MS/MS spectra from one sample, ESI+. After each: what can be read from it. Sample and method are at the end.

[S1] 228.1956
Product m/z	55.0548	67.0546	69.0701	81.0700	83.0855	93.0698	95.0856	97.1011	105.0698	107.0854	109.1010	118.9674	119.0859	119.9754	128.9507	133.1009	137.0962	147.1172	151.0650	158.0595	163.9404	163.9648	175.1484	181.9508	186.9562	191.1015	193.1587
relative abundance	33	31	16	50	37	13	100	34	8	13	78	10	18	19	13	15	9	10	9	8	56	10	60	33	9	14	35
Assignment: The ion is C13H26NO2+. Estimated probability 1.00. Retention time: 286 s.
Peak assignments: 193.1587: C13H21O+; 175.1484: C13H19+; 147.1172: C11H15+; 133.1009: C10H13+; 119.0859: C9H11+; 109.1010: C8H13+; 107.0854: C8H11+; 105.0698: C8H9+; 97.1011: C7H13+; 95.0856: C7H11+; 93.0698: C7H9+; 83.0855: C6H11+; 81.0700: C6H9+; 69.0701: C5H9+; 67.0546: C5H7+; 55.0548: C4H7+

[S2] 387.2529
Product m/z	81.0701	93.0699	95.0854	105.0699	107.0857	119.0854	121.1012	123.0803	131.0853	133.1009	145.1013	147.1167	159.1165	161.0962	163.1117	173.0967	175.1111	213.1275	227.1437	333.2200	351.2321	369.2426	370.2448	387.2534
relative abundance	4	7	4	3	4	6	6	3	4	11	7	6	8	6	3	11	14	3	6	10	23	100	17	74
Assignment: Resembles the [M+H-H2O]+ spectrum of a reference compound (CC(CCC(=O)O)C1CCC2C3CC(=O)C4CC(O)CCC4(C)C3CCC12C, m/z 373.2737); the precursor differs by +O -H2. That gives C24H35O4+. The formula is firmer than the structure. Retention time: 302 s.
Peak assignments: 387.2534: C24H35O4+ (precursor); 369.2426: C24H33O3+; 351.2321: C24H31O2+; 333.2200: C24H29O+; 227.1437: C16H19O+; 213.1275: C15H17O+; 175.1111: C12H15O+; 173.0967: C12H13O+; 163.1117: C11H15O+; 161.0962: C11H13O+; 159.1165: C12H15+; 147.1167: C11H15+; 145.1013: C11H13+; 133.1009: C10H13+; 131.0853: C10H11+; 123.0803: C8H11O+; 121.1012: C9H13+; 119.0854: C9H11+; 107.0857: C8H11+; 105.0699: C8H9+; 95.0854: C7H11+

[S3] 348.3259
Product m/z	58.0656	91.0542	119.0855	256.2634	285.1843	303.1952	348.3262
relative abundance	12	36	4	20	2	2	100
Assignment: Ion C23H42NO+, likely [M]+ of C23H42NO; structure open. Likely class: Benzene and substituted derivatives. Estimated probability 0.93. Retention time: 301 s.
Peak assignments: 348.3262: C23H42NO+ (precursor); 256.2634: C16H34NO+; 119.0855: C9H11+; 91.0542: C7H7+; 58.0656: C3H8N+
Candidates for C23H42NO [M]+, with the chance of each: 0.18 C[N+](C)(CCCCCCCCCCCCCCO)Cc1ccccc1 (in silico); 0.82 something else

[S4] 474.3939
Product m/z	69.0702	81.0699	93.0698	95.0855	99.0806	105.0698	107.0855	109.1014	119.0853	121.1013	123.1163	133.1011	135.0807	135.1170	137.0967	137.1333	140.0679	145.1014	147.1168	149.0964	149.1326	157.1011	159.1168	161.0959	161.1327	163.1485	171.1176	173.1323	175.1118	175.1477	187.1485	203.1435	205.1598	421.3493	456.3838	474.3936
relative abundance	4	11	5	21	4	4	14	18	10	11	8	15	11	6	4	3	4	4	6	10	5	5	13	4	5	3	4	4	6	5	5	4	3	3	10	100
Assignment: The ion is C30H52NO3+. Estimated probability 1.00. Retention time: 288 s.
Peak assignments: 474.3936: C30H52NO3+ (precursor); 456.3838: C30H50NO2+; 205.1598: C14H21O+; 203.1435: C14H19O+; 187.1485: C14H19+; 175.1477: C13H19+; 175.1118: C12H15O+; 173.1323: C13H17+; 171.1176: C13H15+; 163.1485: C12H19+; 161.1327: C12H17+; 161.0959: C11H13O+; 159.1168: C12H15+; 157.1011: C12H13+; 149.1326: C11H17+; 149.0964: C10H13O+; 147.1168: C11H15+; 145.1014: C11H13+; 137.1333: C10H17+; 137.0967: C9H13O+; 135.1170: C10H15+; 135.0807: C9H11O+; 133.1011: C10H13+; 123.1163: C9H15+; 121.1013: C9H13+; 119.0853: C9H11+; 109.1014: C8H13+; 107.0855: C8H11+; 105.0698: C8H9+; 99.0806: C6H11O+; 95.0855: C7H11+; 93.0698: C7H9+; 81.0699: C6H9+; 69.0702: C5H9+

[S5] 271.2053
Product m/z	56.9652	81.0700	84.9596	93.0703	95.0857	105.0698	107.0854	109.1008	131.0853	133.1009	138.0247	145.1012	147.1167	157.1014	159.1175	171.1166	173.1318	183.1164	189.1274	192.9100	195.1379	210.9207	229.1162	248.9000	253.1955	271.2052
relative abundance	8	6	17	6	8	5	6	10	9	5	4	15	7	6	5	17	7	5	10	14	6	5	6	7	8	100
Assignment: The ion is C19H27O+. Estimated probability 0.99. Retention time: 288 s.
Peak assignments: 271.2052: C19H27O+ (precursor); 253.1955: C19H25+; 189.1274: C13H17O+; 183.1164: C14H15+; 173.1318: C13H17+; 171.1166: C13H15+; 159.1175: C12H15+; 157.1014: C12H13+; 147.1167: C11H15+; 145.1012: C11H13+; 133.1009: C10H13+; 131.0853: C10H11+; 109.1008: C8H13+; 107.0854: C8H11+; 105.0698: C8H9+; 95.0857: C7H11+; 93.0703: C7H9+; 81.0700: C6H9+
Candidates, with the chance of each: 0.14 CC12CCC3C(CC(O)C4=CCCCC43C)C1CCC2=O as [M+H-H2O]+; 0.09 Androsta-3,5-dien-17-one, CC12CCC3C(CC=C4C=CCCC43C)C1CCC2=O as [M+H]+; 0.09 CC12CCC3C(=CC=C4CCCCC43C)C1CCC2=O as [M+H]+; 0.68 something else

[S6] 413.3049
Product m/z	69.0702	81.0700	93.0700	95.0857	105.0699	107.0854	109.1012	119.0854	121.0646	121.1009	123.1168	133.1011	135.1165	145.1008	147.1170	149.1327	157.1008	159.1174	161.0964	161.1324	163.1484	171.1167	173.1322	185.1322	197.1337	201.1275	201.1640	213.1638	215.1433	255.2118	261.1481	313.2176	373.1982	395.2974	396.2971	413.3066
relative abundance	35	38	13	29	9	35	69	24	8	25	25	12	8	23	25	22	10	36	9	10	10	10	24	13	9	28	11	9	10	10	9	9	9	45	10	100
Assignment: The ion is C27H41O3+. Estimated probability 1.00. Retention time: 283 s.
Peak assignments: 413.3066: C27H41O3+ (precursor); 313.2176: C21H29O2+; 261.1481: C16H21O3+; 255.2118: C19H27+; 215.1433: C15H19O+; 213.1638: C16H21+; 201.1640: C15H21+; 201.1275: C14H17O+; 185.1322: C14H17+; 173.1322: C13H17+; 171.1167: C13H15+; 163.1484: C12H19+; 161.1324: C12H17+; 161.0964: C11H13O+; 159.1174: C12H15+; 157.1008: C12H13+; 149.1327: C11H17+; 147.1170: C11H15+; 145.1008: C11H13+; 135.1165: C10H15+; 133.1011: C10H13+; 123.1168: C9H15+; 121.1009: C9H13+; 121.0646: C8H9O+; 119.0854: C9H11+; 109.1012: C8H13+; 107.0854: C8H11+; 105.0699: C8H9+; 95.0857: C7H11+; 93.0700: C7H9+; 81.0700: C6H9+; 69.0702: C5H9+
Candidates for C27H40O3 [M+H]+, with the chance of each: 0.27 Calcipotriol, C=C1C(=CC=C2CCCC3(C)C2CCC3C(C)C=CC(O)C2CC2)CC(O)CC1O; 0.73 something else

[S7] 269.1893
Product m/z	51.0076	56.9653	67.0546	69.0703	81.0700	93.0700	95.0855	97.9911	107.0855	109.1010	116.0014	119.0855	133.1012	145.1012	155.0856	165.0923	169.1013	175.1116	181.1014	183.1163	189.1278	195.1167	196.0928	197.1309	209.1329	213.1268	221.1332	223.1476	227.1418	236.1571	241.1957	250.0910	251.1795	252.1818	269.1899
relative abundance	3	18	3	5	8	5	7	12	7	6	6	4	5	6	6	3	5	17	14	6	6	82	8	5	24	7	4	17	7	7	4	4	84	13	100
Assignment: The ion is C19H25O+. Estimated probability 1.00. Retention time: 276 s.
Peak assignments: 269.1899: C19H25O+ (precursor); 251.1795: C19H23+; 241.1957: C18H25+; 223.1476: C17H19+; 221.1332: C17H17+; 213.1268: C15H17O+; 209.1329: C16H17+; 195.1167: C15H15+; 189.1278: C13H17O+; 183.1163: C14H15+; 181.1014: C14H13+; 175.1116: C12H15O+; 169.1013: C13H13+; 155.0856: C12H11+; 145.1012: C11H13+; 133.1012: C10H13+; 119.0855: C9H11+; 109.1010: C8H13+; 107.0855: C8H11+; 95.0855: C7H11+; 93.0700: C7H9+; 81.0700: C6H9+; 69.0703: C5H9+

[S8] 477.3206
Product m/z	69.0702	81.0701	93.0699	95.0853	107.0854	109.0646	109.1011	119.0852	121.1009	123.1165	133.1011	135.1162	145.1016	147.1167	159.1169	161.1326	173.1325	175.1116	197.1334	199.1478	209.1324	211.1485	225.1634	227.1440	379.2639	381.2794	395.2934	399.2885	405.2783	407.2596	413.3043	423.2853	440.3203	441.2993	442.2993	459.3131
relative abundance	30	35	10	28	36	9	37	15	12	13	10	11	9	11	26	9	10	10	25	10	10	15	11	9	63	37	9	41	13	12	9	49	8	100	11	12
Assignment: The ion is C28H45O6+. Estimated probability 0.99. Retention time: 278 s.
Peak assignments: 459.3131: C28H43O5+; 441.2993: C28H41O4+; 413.3043: C27H41O3+; 407.2596: C27H35O3+; 405.2783: C28H37O2+; 399.2885: C26H39O3+; 395.2934: C27H39O2+; 381.2794: C26H37O2+; 379.2639: C26H35O2+; 227.1440: C16H19O+; 225.1634: C17H21+; 211.1485: C16H19+; 209.1324: C16H17+; 199.1478: C15H19+; 197.1334: C15H17+; 175.1116: C12H15O+; 173.1325: C13H17+; 161.1326: C12H17+; 159.1169: C12H15+; 147.1167: C11H15+; 145.1016: C11H13+; 135.1162: C10H15+; 133.1011: C10H13+; 123.1165: C9H15+; 121.1009: C9H13+; 119.0852: C9H11+; 109.1011: C8H13+; 109.0646: C7H9O+; 107.0854: C8H11+; 95.0853: C7H11+; 93.0699: C7H9+; 81.0701: C6H9+; 69.0702: C5H9+

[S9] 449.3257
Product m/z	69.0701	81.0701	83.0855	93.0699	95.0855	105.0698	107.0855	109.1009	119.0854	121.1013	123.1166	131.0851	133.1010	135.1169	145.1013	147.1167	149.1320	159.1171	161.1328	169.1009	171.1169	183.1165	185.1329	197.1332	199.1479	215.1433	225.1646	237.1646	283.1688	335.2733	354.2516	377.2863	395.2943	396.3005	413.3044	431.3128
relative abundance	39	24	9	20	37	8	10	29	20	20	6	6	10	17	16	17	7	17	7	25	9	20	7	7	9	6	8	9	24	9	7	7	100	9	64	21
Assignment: The ion is C27H45O5+. Likely class: Steroids and steroid derivatives. Estimated probability 1.00. Retention time: 298 s.
Peak assignments: 413.3044: C27H41O3+; 395.2943: C27H39O2+; 335.2733: C25H35+; 237.1646: C18H21+; 225.1646: C17H21+; 215.1433: C15H19O+; 199.1479: C15H19+; 197.1332: C15H17+; 185.1329: C14H17+; 183.1165: C14H15+; 171.1169: C13H15+; 169.1009: C13H13+; 161.1328: C12H17+; 159.1171: C12H15+; 149.1320: C11H17+; 147.1167: C11H15+; 145.1013: C11H13+; 135.1169: C10H15+; 133.1010: C10H13+; 131.0851: C10H11+; 123.1166: C9H15+; 121.1013: C9H13+; 119.0854: C9H11+; 109.1009: C8H13+; 107.0855: C8H11+; 105.0698: C8H9+; 95.0855: C7H11+; 93.0699: C7H9+; 83.0855: C6H11+; 81.0701: C6H9+; 69.0701: C5H9+
Candidates for C27H44O5 [M+H]+, with the chance of each: 0.10 22-Deoxyecdysone, CC(CCCC(C)(C)O)C1CCC2(O)C3=CC(=O)C4CC(O)C(O)CC4(C)C3CCC12C; 0.90 something else

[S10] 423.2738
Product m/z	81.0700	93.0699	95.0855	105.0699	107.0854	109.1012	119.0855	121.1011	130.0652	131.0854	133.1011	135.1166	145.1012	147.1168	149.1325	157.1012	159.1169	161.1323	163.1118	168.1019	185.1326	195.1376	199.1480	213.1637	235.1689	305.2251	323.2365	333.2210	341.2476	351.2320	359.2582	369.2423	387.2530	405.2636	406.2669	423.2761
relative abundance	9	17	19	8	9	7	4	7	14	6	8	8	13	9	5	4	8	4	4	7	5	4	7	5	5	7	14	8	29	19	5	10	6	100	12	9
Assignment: Ion C24H39O6+, likely [M+H]+ of C24H38O6; structure open. Estimated probability 0.94. Retention time: 292 s.
Peak assignments: 423.2761: C24H39O6+ (precursor); 405.2636: C24H37O5+; 387.2530: C24H35O4+; 369.2423: C24H33O3+; 359.2582: C23H35O3+; 351.2320: C24H31O2+; 341.2476: C23H33O2+; 333.2210: C24H29O+; 323.2365: C23H31O+; 305.2251: C23H29+; 235.1689: C15H23O2+; 213.1637: C16H21+; 199.1480: C15H19+; 195.1376: C12H19O2+; 185.1326: C14H17+; 163.1118: C11H15O+; 161.1323: C12H17+; 159.1169: C12H15+; 157.1012: C12H13+; 149.1325: C11H17+; 147.1168: C11H15+; 145.1012: C11H13+; 135.1166: C10H15+; 133.1011: C10H13+; 131.0854: C10H11+; 121.1011: C9H13+; 119.0855: C9H11+; 109.1012: C8H13+; 107.0854: C8H11+; 105.0699: C8H9+; 95.0855: C7H11+; 93.0699: C7H9+; 81.0700: C6H9+

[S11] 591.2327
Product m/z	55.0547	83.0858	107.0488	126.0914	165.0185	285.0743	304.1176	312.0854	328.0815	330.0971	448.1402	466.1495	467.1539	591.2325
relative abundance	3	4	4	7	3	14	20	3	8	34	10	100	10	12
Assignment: Formula C33H35FN2O5S ([M+H]+), rings plus double bonds: 17. No structure assigned. Retention time: 275 s.
Peak assignments: 591.2325: C33H36FN2O5S+ (precursor); 466.1495: C26H25FNO4S+; 448.1402: C26H23FNO3S+; 330.0971: C18H17FNO2S+; 328.0815: C18H15FNO2S+; 126.0914: C7H12NO+; 83.0858: C6H11+

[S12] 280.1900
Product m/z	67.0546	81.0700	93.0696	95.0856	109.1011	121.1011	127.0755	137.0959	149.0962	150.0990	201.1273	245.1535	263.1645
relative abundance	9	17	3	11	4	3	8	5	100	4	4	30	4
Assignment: The ion is C16H26NO3+. Estimated probability 1.00. Retention time: 295 s.
Peak assignments: 245.1535: C16H21O2+; 201.1273: C14H17O+; 149.0962: C10H13O+; 137.0959: C9H13O+; 127.0755: C7H11O2+; 109.1011: C8H13+; 95.0856: C7H11+; 81.0700: C6H9+; 67.0546: C5H7+

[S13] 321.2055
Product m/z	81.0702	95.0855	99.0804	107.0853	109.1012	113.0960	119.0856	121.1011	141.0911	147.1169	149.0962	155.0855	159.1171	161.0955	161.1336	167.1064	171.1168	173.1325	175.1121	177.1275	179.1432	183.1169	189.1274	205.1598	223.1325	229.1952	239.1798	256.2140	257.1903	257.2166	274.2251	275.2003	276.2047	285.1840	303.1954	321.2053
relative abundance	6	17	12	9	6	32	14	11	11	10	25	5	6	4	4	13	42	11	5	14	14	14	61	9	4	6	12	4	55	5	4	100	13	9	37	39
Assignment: Ion C19H29O4+, likely [M+H]+ of C19H28O4; structure open. Estimated probability 0.86. Retention time: 303 s.
Peak assignments: 321.2053: C19H29O4+ (precursor); 303.1954: C19H27O3+; 285.1840: C19H25O2+; 275.2003: C18H27O2+; 257.1903: C18H25O+; 239.1798: C18H23+; 229.1952: C17H25+; 205.1598: C14H21O+; 189.1274: C13H17O+; 179.1432: C12H19O+; 177.1275: C12H17O+; 175.1121: C12H15O+; 173.1325: C13H17+; 171.1168: C13H15+; 167.1064: C10H15O2+; 159.1171: C12H15+; 155.0855: C12H11+; 149.0962: C10H13O+; 147.1169: C11H15+; 141.0911: C8H13O2+; 121.1011: C9H13+; 119.0856: C9H11+; 113.0960: C7H13O+; 109.1012: C8H13+; 107.0853: C8H11+; 99.0804: C6H11O+; 95.0855: C7H11+; 81.0702: C6H9+

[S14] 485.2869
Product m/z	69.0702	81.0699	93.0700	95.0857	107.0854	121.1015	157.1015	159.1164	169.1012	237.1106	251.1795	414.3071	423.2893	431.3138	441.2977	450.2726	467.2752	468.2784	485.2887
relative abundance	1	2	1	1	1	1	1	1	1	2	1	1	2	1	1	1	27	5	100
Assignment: Ion C27H42NaO6+, likely [M+Na]+ of C27H42O6; structure open. Likely class: Steroids and steroid derivatives. Estimated probability 0.93. Retention time: 296 s.
Peak assignments: 485.2887: C27H42NaO6+ (precursor); 467.2752: C27H40NaO5+; 441.2977: C26H42NaO4+; 423.2893: C26H40NaO3+; 251.1795: C19H23+; 237.1106: C11H18NaO4+; 159.1164: C12H15+; 121.1015: C9H13+; 95.0857: C7H11+; 81.0699: C6H9+; 69.0702: C5H9+

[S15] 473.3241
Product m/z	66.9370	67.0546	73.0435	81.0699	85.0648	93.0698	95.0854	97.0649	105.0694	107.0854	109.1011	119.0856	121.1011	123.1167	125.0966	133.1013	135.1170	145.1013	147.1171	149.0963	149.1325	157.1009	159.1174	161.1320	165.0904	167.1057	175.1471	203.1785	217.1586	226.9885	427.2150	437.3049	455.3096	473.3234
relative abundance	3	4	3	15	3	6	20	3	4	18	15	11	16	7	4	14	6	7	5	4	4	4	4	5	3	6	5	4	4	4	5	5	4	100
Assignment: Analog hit: terpestacin | CC1=CCC2(C)C(=O)C(O)=C(C(C)CO)C2CC=C(C)C(O)CCC(C)=CCC1 | [M+H-H2O]+ | delta +88.0524 | +C4H8O2. That gives C29H45O5+. The scaffold is a hypothesis. Retention time: 294 s.
Peak assignments: 473.3234: C29H45O5+ (precursor); 437.3049: C29H41O3+; 161.1320: C12H17+; 159.1174: C12H15+; 157.1009: C12H13+; 149.1325: C11H17+; 147.1171: C11H15+; 145.1013: C11H13+; 135.1170: C10H15+; 133.1013: C10H13+; 123.1167: C9H15+; 121.1011: C9H13+; 119.0856: C9H11+; 109.1011: C8H13+; 107.0854: C8H11+; 105.0694: C8H9+; 95.0854: C7H11+; 93.0698: C7H9+; 81.0699: C6H9+

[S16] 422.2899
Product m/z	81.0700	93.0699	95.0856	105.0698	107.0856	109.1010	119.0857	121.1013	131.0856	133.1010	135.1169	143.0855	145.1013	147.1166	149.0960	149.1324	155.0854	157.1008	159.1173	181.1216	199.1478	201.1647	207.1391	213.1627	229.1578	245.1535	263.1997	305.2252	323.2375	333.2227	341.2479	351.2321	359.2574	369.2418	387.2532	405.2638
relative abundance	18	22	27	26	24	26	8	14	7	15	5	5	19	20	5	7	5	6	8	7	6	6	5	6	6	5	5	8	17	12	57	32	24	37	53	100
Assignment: Level 3: related to the [M+NH4]+ ion of 12-Ketolithocholic acid, CC(CCC(=O)O)C1CCC2C3CCC4CC(O)CCC4(C)C3CC(=O)C12C, with +O -H2 (+13.9793 Da). Likely C24H36O5, observed as [M+NH4]+. The link is tentative. Retention time: 290 s.
Peak assignments: 405.2638: C24H37O5+; 387.2532: C24H35O4+; 369.2418: C24H33O3+; 351.2321: C24H31O2+; 323.2375: C23H31O+; 245.1535: C16H21O2+; 229.1578: C16H21O+; 201.1647: C15H21+; 199.1478: C15H19+; 159.1173: C12H15+; 157.1008: C12H13+; 149.1324: C11H17+; 149.0960: C10H13O+; 147.1166: C11H15+; 145.1013: C11H13+; 143.0855: C11H11+; 135.1169: C10H15+; 133.1010: C10H13+; 131.0856: C10H11+; 121.1013: C9H13+; 119.0857: C9H11+; 109.1010: C8H13+; 107.0856: C8H11+; 105.0698: C8H9+; 95.0856: C7H11+; 93.0699: C7H9+; 81.0700: C6H9+

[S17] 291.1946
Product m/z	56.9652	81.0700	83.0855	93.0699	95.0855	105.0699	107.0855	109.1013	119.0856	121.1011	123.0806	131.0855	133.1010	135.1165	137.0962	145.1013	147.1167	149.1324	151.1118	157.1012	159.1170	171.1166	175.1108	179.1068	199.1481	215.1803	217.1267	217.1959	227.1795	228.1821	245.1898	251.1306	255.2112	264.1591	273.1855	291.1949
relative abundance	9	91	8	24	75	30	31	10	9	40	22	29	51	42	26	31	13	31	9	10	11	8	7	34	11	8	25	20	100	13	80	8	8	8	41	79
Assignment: Level 3: related to the [M+H-H2O]+ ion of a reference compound, CC(=CCO)CCC1C(C)(O)CCC2C(C)(C(=O)O)CCCC12C, with -C2H6 (-30.0470 Da). That gives C18H27O3+. Treat the relationship as a lead only. Retention time: 295 s.
Peak assignments: 291.1949: C18H27O3+ (precursor); 273.1855: C18H25O2+; 245.1898: C17H25O+; 227.1795: C17H23+; 217.1959: C16H25+; 215.1803: C16H23+; 179.1068: C11H15O2+; 171.1166: C13H15+; 159.1170: C12H15+; 157.1012: C12H13+; 149.1324: C11H17+; 147.1167: C11H15+; 145.1013: C11H13+; 135.1165: C10H15+; 133.1010: C10H13+; 131.0855: C10H11+; 121.1011: C9H13+; 119.0856: C9H11+; 109.1013: C8H13+; 107.0855: C8H11+; 105.0699: C8H9+; 95.0855: C7H11+; 93.0699: C7H9+; 81.0700: C6H9+

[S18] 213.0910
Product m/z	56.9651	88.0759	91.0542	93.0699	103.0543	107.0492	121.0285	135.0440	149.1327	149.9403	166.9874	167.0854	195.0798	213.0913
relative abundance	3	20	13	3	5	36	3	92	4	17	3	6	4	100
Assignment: The ion is C14H13O2+. Estimated probability 1.00. Retention time: 278 s.
Peak assignments: 213.0913: C14H13O2+ (precursor); 195.0798: C14H11O+; 167.0854: C13H11+; 135.0440: C8H7O2+; 107.0492: C7H7O+; 103.0543: C8H7+; 91.0542: C7H7+

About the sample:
Sample origin: Rattus norvegicus
Instrument: maXis
Preparation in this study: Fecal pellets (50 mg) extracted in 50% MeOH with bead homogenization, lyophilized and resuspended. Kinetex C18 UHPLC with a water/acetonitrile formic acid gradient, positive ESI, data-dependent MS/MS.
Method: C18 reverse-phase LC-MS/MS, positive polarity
Material: feces
Title: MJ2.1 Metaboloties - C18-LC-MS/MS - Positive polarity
Tags: MJ2.1 metabolites
